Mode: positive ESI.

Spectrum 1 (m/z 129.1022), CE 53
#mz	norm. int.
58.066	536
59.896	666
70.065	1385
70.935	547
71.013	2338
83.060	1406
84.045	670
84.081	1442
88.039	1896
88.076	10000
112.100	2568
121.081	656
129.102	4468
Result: The ion is C6H13N2O+. Retention 12.7 min.
Annotated peaks: 58.066: C3H8N+ (C3H5NO lost); 70.065: C4H8N+ (C2H5NO lost); 83.060: C4H7N2+ (C2H6O lost); 84.045: C4H6NO+ (C2H7N lost); 84.081: C5H10N+ (CH3NO lost); 88.076: C4H10NO+ (C2H3N lost); 129.102: precursor

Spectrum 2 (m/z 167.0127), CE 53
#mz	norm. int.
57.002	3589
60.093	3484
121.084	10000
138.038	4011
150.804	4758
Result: Unassigned. Retention 17.2 min.

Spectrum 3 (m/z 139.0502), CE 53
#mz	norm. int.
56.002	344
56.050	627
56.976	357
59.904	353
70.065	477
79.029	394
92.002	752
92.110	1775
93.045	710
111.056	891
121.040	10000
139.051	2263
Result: Ion C6H7N2O2+, likely [M+H]+ of C6H6N2O2; structure open. Retention 9.9 min.
Annotated peaks: 56.050: C3H6N+ (C3HNO2 lost); 93.045: C5H5N2+ (CH2O2 lost); 111.056: C5H7N2O+ (CO lost); 121.040: C6H5N2O+ (H2O lost); 139.051: precursor
Structure candidates for C6H6N2O2 [M+H]+, most likely first: 29% Urocanic acid, O=C(O)C=Cc1cnc[nH]1; 5% 2-aminonicotinic acid, Nc1ncccc1C(=O)O; 4% 4-aminonicotinic acid, Nc1ccncc1C(=O)O; 62% none of these

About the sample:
Mass spectrometer: Thermo Q Exactive Orbitrap
Sample: run type: blank
Title: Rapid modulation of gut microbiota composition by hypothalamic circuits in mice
